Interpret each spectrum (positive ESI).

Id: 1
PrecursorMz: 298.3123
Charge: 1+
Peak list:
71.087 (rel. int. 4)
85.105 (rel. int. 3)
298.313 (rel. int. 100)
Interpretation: Composition C19H40NO+; not identified further. Observed at 9.1 min.
Fragment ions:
- m/z 298.313 C19H40NO+ precursor
- m/z 71.087 C5H11+

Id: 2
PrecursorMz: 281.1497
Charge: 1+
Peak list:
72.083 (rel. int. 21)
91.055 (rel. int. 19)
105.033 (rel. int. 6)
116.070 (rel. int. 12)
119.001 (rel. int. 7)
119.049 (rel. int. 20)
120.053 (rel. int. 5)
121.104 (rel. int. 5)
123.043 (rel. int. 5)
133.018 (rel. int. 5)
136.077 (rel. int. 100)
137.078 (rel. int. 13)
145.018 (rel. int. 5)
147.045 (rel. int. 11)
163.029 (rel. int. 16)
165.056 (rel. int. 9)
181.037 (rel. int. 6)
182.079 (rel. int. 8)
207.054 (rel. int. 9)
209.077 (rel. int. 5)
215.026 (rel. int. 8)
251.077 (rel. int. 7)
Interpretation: C14H21N2O4+; most likely C14H20N2O4 as [M+H]+. No structure assigned. Observed at 0.6 min.
Ranked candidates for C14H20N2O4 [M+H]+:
- 11% CCCC(N)C(=O)NC(Cc1ccc(O)cc1)C(=O)O
- 5% Tyrosyl-Valine, CC(C)C(NC(=O)C(N)Cc1ccc(O)cc1)C(=O)O
- 3% CCC(CN)C(=O)NC(Cc1ccc(O)cc1)C(=O)O
- 81% not listed
Fragment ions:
- m/z 165.056 C9H9O3+
- m/z 147.045 C9H7O2+
- m/z 136.077 C8H10NO+
- m/z 123.043 C2H7N2O4+
- m/z 121.104 C9H13+
- m/z 119.049 C8H7O+
- m/z 116.070 C5H10NO2+
- m/z 105.033 C7H5O+
- m/z 91.055 C7H7+
- m/z 72.083 C4H10N+

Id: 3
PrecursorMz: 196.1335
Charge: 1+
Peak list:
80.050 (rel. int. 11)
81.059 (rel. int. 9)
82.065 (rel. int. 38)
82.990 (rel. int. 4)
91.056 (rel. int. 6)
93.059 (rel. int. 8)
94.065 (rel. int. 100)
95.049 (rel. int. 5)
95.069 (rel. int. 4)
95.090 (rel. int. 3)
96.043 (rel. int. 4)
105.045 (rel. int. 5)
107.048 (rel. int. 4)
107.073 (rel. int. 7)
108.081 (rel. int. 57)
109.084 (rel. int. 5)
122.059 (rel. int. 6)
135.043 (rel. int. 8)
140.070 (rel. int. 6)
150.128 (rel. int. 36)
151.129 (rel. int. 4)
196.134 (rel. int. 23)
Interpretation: Composition C11H18NO2+; not identified further. Observed at 5.2 min.
Fragment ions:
- m/z 196.134 C11H18NO2+ precursor
- m/z 150.128 C10H16N+ loss of CH2O2
- m/z 140.070 C7H10NO2+ loss of C4H8
- m/z 108.081 C7H10N+ loss of C4H8O2
- m/z 107.048 C7H7O+ loss of C4H11NO
- m/z 96.043 C5H6NO+
- m/z 95.049 C6H7O+
- m/z 94.065 C6H8N+
- m/z 91.056 C7H7+
- m/z 82.065 C5H8N+
- m/z 80.050 C5H6N+

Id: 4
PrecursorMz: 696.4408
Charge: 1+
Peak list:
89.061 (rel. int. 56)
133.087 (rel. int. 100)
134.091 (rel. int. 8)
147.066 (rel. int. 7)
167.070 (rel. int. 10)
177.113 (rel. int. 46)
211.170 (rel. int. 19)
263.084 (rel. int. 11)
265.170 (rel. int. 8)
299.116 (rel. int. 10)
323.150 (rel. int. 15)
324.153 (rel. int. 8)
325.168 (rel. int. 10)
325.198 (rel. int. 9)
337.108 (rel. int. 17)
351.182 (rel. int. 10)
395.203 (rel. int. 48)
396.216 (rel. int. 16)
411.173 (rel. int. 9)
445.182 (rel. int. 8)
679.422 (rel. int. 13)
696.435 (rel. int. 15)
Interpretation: C30H62O16, seen as [M+NH4]+; assigned to HO-PEG15-OH, OCCOCCOCCOCCOCCOCCOCCOCCOCCOCCOCCOCCOCCOCCOCCO. Observed at 3.6 min.
Ranked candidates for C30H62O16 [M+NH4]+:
- 100% HO-PEG15-OH, OCCOCCOCCOCCOCCOCCOCCOCCOCCOCCOCCOCCOCCOCCOCCO
- 0% not listed
Fragment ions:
- m/z 696.435 C30H66NO16+ precursor
- m/z 679.422 C30H63O16+ loss of NH3
- m/z 351.182 C19H27O6+
- m/z 325.198 C25H25+
- m/z 325.168 C17H25O6+
- m/z 323.150 C17H23O6+
- m/z 299.116 C14H19O7+
- m/z 211.170 C13H23O2+
- m/z 177.113 C8H17O4+ (*CCOCCOCCOCCO)
- m/z 167.070 C9H11O3+
- m/z 147.066 C6H11O4+
- m/z 133.087 C6H13O3+ (*CCOCCOCCO)
- m/z 89.061 C4H9O2+ (*CCOCCO)

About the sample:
Source: Homo sapiens
Acquired on: maXis
Study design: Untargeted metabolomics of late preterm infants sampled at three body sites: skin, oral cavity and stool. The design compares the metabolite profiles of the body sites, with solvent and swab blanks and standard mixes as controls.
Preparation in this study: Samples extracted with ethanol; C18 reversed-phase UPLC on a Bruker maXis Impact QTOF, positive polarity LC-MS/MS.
Material: oral cavity swab
Method: C18 RP-UPLC maXis Impact positive mode
Clinical group: healthy late preterm infant
Keywords: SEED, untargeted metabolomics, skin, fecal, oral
